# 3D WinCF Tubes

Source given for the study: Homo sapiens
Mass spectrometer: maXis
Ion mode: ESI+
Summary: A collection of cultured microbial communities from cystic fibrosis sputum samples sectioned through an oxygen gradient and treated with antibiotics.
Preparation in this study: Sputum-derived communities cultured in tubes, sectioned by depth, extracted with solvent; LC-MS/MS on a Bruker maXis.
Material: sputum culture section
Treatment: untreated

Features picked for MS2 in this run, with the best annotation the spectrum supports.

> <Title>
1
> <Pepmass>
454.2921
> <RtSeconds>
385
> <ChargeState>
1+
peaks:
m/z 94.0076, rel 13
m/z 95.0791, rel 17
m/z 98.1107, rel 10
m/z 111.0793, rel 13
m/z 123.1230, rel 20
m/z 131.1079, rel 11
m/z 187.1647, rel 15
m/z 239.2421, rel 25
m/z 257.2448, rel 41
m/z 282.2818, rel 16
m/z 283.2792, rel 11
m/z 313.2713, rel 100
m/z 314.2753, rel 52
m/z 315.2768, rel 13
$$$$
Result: Level 3: LPE 16:0 | C21H44NO7P | [M+H]+.
Assigned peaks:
  313.2713 C19H37O3+
  257.2448 C16H33O2+
  111.0793 C7H11O+

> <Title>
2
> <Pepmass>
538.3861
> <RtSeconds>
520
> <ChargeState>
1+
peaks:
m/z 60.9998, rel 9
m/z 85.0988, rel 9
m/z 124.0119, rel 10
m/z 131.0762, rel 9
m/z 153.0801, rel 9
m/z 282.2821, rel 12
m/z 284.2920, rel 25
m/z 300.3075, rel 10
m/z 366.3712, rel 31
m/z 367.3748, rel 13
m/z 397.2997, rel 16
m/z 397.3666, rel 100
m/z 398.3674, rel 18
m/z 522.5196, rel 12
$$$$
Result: Fragments are those of a lysophosphatidylethanolamine. Mass fits LPE 22:0, C27H56NO7P, as [M+H]+.
Assigned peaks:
  397.3666 C25H49O3+
  366.3712 C24H48NO+
  284.2920 C18H38NO+

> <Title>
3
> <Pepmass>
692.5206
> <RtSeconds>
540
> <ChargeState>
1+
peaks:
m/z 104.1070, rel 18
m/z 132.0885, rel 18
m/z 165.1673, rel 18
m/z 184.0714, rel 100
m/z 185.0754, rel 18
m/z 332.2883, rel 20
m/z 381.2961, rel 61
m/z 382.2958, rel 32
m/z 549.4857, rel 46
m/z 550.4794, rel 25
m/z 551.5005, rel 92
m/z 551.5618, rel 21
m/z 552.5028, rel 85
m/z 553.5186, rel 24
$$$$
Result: Composition C37H75NO8P+; not identified further.
Assigned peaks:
  553.5186 C35H69O4+
  551.5005 C35H67O4+
  550.4794 C34H64NO4+
  549.4857 C35H65O4+
  382.2958 C22H40NO4+
  381.2961 C23H41O4+
  104.1070 C5H14NO+

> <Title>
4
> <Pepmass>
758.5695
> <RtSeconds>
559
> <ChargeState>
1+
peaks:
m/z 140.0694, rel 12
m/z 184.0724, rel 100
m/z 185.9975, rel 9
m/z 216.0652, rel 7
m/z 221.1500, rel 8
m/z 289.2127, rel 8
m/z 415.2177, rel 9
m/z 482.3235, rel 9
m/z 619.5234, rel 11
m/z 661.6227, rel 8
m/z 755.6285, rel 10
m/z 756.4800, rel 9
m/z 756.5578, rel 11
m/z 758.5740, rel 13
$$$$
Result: Level 3: PC 34:2 | C42H80NO8P | [M+H]+.
Assigned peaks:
  758.5740 precursor
  482.3235 C23H49NO7P+
  289.2127 C19H29O2+
  216.0652 C12H10NO3+
  140.0694 C7H10NO2+

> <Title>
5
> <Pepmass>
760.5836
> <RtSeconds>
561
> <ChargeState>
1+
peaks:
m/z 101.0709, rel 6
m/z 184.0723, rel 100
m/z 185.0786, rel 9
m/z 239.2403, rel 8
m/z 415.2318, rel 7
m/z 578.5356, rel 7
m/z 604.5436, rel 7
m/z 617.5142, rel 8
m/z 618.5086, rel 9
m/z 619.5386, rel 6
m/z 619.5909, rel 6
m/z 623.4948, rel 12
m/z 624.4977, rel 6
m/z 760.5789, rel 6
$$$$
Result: Level 3: PC 34:1 | C42H82NO8P | [M+H]+. Only the total of carbons and double bonds is known.
Assigned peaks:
  760.5789 precursor
  623.4948 C34H72O7P+
  619.5386 C36H76O5P+
  617.5142 C39H69O5+
  185.0786 C9H13O4+

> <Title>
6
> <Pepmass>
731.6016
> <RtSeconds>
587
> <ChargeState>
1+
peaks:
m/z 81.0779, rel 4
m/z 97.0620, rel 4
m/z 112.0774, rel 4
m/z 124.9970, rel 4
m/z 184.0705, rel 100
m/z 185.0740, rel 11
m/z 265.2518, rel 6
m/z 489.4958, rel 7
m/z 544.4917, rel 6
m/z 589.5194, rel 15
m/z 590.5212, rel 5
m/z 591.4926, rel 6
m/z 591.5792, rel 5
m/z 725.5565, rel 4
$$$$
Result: sphingomyelin; SM 36:1;O2; C41H83N2O6P; [M+H]+. Only the total of carbons and double bonds is known.
Assigned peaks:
  591.5792 C38H75N2O2+
  265.2518 C18H33O+
  124.9970 C4HN2O3+

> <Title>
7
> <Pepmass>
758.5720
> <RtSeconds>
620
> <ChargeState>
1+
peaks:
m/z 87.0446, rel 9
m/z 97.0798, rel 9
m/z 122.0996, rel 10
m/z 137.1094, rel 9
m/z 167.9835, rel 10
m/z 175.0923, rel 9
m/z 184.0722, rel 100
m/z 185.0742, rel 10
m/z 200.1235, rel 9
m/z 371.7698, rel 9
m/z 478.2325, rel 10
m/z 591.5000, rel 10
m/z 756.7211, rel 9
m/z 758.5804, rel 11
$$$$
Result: Lipid: PC 34:2 (C42H80NO8P, [M+H]+). Sum composition; the individual chains are not resolved.
Assigned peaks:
  87.0446 C4H7O2+

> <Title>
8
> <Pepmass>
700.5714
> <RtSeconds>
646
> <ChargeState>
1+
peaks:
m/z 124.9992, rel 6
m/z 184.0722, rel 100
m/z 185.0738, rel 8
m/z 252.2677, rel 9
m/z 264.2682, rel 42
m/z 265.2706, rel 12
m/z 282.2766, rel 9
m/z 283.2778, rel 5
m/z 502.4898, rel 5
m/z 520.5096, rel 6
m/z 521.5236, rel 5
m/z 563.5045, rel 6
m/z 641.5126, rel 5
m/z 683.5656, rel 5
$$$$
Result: Level 3: HexCer 18:1;O2/16:0 | C40H77NO8 | [M+H]+.
Assigned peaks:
  521.5236 C35H69O2+
  520.5096 C34H66NO2+
  282.2766 C18H36NO+
  264.2682 C18H34N+
  252.2677 C17H34N+

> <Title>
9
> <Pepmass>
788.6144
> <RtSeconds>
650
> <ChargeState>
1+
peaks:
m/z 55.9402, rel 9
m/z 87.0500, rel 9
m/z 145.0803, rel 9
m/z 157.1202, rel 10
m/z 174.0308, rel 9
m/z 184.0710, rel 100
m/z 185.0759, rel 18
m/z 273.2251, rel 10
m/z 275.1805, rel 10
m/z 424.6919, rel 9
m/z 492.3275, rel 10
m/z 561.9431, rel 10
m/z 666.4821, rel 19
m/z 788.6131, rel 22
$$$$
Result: phosphatidylcholine; PC 36:1; C44H86NO8P; [M+H]+.
Assigned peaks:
  788.6131 precursor
  275.1805 C21H23+
  174.0308 C6H9NO3P+

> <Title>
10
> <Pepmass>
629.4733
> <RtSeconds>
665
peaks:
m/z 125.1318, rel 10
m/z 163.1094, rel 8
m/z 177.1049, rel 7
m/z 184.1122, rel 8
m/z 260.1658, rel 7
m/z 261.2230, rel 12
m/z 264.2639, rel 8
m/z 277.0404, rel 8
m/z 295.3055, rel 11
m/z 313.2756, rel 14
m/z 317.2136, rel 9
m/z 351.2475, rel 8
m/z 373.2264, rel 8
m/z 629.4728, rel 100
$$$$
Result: Not annotated.

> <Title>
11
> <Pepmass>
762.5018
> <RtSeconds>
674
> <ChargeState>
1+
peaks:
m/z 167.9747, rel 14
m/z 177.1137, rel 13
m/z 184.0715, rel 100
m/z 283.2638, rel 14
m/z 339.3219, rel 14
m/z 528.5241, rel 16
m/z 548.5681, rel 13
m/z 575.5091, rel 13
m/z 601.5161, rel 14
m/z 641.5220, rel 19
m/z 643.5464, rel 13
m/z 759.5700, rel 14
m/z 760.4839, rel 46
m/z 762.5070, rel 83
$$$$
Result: Precursor ion composition C43H73NO8P+; no structure assigned.
Assigned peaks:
  762.5070 precursor
  601.5161 C39H69O4+
  339.3219 C22H43O2+
  283.2638 C18H35O2+

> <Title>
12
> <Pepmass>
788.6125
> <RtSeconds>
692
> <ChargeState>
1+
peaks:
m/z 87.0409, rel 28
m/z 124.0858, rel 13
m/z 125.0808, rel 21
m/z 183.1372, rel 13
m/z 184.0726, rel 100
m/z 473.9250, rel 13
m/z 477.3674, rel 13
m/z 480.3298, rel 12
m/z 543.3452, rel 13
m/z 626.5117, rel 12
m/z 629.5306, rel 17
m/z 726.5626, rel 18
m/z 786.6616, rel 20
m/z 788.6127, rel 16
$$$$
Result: Fragments are those of a phosphatidylcholine. Mass fits PC 36:1, C44H86NO8P, as [M+H]+.
Assigned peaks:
  788.6127 precursor
  626.5117 C33H73NO7P+
  477.3674 C26H54O5P+
  183.1372 C11H19O2+

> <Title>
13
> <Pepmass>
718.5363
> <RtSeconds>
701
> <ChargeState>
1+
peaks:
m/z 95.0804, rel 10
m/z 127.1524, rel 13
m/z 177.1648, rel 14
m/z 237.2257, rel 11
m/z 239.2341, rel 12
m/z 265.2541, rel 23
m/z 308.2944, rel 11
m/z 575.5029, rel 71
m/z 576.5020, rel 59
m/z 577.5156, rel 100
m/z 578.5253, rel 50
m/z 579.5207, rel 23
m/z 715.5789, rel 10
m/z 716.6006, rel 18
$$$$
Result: Composition C39H77NO8P+; not identified further.
Assigned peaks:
  578.5253 C33H73NO4P+
  577.5156 C37H69O4+
  575.5029 C37H67O4+
  308.2944 C20H38NO+
  239.2341 C16H31O+

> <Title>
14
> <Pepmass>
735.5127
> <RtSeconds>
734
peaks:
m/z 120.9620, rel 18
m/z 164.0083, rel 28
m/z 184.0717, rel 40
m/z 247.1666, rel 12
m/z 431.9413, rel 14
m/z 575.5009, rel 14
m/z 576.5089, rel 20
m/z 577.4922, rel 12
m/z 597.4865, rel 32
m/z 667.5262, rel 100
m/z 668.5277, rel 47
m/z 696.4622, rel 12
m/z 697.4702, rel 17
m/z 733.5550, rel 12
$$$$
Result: Unassigned.

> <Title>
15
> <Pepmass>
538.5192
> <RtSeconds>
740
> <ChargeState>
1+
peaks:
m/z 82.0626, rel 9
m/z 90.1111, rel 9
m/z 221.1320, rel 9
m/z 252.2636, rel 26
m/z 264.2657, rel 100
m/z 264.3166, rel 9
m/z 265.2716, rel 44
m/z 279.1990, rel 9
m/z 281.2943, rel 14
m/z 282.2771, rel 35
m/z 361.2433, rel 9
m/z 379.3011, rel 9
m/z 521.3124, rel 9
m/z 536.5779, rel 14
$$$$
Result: [M+H]+ of Cer 18:1;O2/16:0, C34H67NO3 (rule-based lipid annotation). Double-bond positions are not determined.
Assigned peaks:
  282.2771 C18H36NO+
  264.2657 C18H34N+

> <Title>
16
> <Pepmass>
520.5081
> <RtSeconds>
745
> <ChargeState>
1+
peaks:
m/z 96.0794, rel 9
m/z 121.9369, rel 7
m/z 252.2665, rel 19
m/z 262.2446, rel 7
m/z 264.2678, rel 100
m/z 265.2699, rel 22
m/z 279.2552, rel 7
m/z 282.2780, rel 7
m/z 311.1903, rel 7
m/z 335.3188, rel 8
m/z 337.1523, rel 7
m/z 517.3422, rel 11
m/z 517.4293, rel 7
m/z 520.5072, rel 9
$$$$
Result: ceramide; Cer 18:1;O2/16:0; C34H67NO3; [M+H-H2O]+.
Assigned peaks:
  520.5072 precursor
  282.2780 C18H36NO+
  264.2678 C18H34N+
  252.2665 C17H34N+
  96.0794 C6H10N+

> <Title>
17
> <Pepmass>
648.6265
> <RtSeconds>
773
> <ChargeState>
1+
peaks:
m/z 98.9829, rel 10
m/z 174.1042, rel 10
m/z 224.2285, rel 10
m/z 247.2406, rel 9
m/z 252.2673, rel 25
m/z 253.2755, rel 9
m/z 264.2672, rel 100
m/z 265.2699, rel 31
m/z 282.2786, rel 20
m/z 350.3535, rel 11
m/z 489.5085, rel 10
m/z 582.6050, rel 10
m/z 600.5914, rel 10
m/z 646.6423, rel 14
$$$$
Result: Lipid: Cer 18:1;O2/24:1 (C42H81NO3, [M+H]+). Double-bond positions are not determined.
Assigned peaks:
  282.2786 C18H36NO+
  264.2672 C18H34N+
  252.2673 C17H34N+
  247.2406 C18H31+

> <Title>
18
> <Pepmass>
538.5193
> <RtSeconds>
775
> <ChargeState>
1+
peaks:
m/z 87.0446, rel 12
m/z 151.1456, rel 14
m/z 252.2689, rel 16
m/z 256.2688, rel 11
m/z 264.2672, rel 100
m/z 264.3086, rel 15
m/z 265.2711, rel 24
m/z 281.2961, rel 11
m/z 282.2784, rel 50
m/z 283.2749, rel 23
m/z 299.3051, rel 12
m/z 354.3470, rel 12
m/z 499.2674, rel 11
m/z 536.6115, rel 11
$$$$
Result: ceramide; Cer 18:1;O2/16:0; C34H67NO3; [M+H]+. Double-bond positions are not determined.
Assigned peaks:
  282.2784 C18H36NO+
  264.2672 C18H34N+
  252.2689 C17H34N+
  87.0446 C4H7O2+
